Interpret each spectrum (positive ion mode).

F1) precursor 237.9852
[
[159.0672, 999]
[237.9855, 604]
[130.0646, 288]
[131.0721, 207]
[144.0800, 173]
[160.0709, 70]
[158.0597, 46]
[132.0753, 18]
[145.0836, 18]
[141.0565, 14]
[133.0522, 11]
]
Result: Likely formula C10H8BrNO ([M+H]+, ion C10H9BrNO+). Class: Quinolines and derivatives. (p = 1.00). Elutes at 125 s.
Peaks:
  237.9855 C10H9BrNO+ (precursor)
  159.0672 C10H9NO+•
  158.0597 C10H8NO+ (loss of HBr)
  131.0721 C9H9N+•
  130.0646 C9H8N+ (loss of CHBrO)
Possible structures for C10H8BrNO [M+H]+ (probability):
  Tilbroquinol, Cc1cc(Br)c(O)c2ncccc12, p=0.19
  2-(bromomethyl)-1H-quinolin-4-one, O=c1cc(CBr)[nH]c2ccccc12, p=0.12
  not listed, p=0.69

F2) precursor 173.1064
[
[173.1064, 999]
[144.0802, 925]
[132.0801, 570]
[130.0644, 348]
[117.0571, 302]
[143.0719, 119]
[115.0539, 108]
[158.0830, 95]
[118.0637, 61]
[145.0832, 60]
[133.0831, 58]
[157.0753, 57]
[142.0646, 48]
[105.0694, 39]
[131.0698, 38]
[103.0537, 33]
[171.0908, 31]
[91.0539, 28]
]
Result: The ion is C11H13N2+. Class: Indoles and derivatives. (p = 1.00). Elutes at 124 s.
Peaks:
  173.1064 C11H13N2+ (precursor)
  158.0830 C10H10N2+•
  157.0753 C10H9N2+ (loss of CH4)
  144.0802 C10H10N+ (loss of CH3N)
  143.0719 C10H9N+•
  142.0646 C10H8N+ (loss of CH5N)
  132.0801 C9H10N+ (loss of C2H3N)
  130.0644 C9H8N+ (loss of C2H5N)
  117.0571 C8H7N+•
  115.0539 C9H7+ (loss of C2H6N2)
  105.0694 C8H9+ (loss of C3H4N2)

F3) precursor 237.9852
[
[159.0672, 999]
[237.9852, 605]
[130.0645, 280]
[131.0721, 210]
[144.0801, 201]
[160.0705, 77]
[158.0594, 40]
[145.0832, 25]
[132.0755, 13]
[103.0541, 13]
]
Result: Likely formula C10H8BrNO ([M+H]+, ion C10H9BrNO+). Class: Quinolines and derivatives. (p = 1.00). Elutes at 124 s.
Peaks:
  237.9852 C10H9BrNO+ (precursor)
  159.0672 C10H9NO+•
  131.0721 C9H9N+•
  130.0645 C9H8N+ (loss of CHBrO)
Possible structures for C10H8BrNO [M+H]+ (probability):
  Tilbroquinol, Cc1cc(Br)c(O)c2ncccc12, p=0.19
  2-(bromomethyl)-1H-quinolin-4-one, O=c1cc(CBr)[nH]c2ccccc12, p=0.12
  not listed, p=0.69

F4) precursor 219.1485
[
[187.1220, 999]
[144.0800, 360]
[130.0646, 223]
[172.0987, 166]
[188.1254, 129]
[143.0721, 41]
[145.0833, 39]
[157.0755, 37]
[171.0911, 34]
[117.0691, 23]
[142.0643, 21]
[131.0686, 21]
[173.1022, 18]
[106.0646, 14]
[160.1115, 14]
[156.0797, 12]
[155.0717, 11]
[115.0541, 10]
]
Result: Likely formula C13H18N2O ([M+H]+, ion C13H19N2O+). Class: Indoles and derivatives. (p = 0.97). Elutes at 126 s.
Peaks:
  187.1220 C12H15N2+ (loss of CH4O)
  172.0987 C11H12N2+•
  144.0800 C10H10N+ (loss of C3H9NO)
  130.0646 C9H8N+ (loss of C4H11NO)
Possible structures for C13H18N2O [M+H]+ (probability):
  COC(CN(C)C)c1c[nH]c2ccccc12 (in silico), p=0.16
  not listed, p=0.84

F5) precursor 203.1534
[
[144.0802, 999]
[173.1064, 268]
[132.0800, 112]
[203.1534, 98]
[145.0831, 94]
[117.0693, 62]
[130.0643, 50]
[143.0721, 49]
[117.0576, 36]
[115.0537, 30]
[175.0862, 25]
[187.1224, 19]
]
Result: Likely formula C13H18N2 ([M+H]+, ion C13H19N2+). Class: Indoles and derivatives. (p = 0.74). Elutes at 123 s.
Peaks:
  203.1534 C13H19N2+ (precursor)
  173.1064 C11H13N2+ (loss of C2H6)
  144.0802 C10H10N+ (loss of C3H9N)
  132.0800 C9H10N+ (loss of C4H9N)
  130.0643 C9H8N+ (loss of C4H11N)
  117.0693 C9H9+ (loss of C4H10N2)

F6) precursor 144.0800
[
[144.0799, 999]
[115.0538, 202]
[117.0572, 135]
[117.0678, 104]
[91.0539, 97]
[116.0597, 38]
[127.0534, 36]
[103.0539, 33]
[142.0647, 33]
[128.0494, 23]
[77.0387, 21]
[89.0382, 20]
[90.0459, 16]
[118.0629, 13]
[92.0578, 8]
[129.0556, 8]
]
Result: The ion is C10H10N+. Class: Indoles and derivatives. (p = 1.00). Elutes at 123 s.
Peaks:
  144.0799 C10H10N+ (precursor)
  128.0494 C9H6N+ (loss of CH4)
  127.0534 C10H7+ (loss of NH3)
  117.0572 C8H7N+•
  115.0538 C9H7+ (loss of CH3N)
  103.0539 C8H7+ (loss of C2H3N)
  91.0539 C7H7+ (loss of C3H3N)
  89.0382 C7H5+ (loss of C3H5N)
  77.0387 C6H5+ (loss of C4H5N)

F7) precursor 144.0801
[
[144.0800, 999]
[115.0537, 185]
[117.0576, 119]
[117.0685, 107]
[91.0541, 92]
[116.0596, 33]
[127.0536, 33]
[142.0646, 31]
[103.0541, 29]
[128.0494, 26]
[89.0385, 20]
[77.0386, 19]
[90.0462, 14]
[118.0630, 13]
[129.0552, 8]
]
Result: The ion is C10H10N+. Class: Indoles and derivatives. (p = 1.00). Elutes at 125 s.
Peaks:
  144.0800 C10H10N+ (precursor)
  128.0494 C9H6N+ (loss of CH4)
  127.0536 C10H7+ (loss of NH3)
  117.0576 C8H7N+•
  115.0537 C9H7+ (loss of CH3N)
  103.0541 C8H7+ (loss of C2H3N)
  91.0541 C7H7+ (loss of C3H3N)
  89.0385 C7H5+ (loss of C3H5N)
  77.0386 C6H5+ (loss of C4H5N)

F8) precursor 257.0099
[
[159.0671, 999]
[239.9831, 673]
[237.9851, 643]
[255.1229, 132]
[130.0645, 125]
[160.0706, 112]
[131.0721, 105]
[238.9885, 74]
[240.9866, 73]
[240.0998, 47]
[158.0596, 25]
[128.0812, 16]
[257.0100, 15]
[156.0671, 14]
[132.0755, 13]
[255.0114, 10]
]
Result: Unassigned. Elutes at 125 s.

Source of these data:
Organism or sample type: Smenospongia (sponge)
Study design: Marine sponges of many genera from several tropical locations were profiled by LC-MS/MS to study bromotyrosine alkaloids and their link to the microbiome. The design is observational, comparing sponge genera, with technical replicate injections per specimen.
Preparation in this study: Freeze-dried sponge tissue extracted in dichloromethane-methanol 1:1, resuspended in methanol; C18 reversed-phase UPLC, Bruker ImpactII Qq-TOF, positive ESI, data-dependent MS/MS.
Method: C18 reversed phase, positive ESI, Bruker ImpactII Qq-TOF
Material: frozen sponge tissue
Extract: dichloromethane-methanol (1:1)
Setting: Florida Keys
Study: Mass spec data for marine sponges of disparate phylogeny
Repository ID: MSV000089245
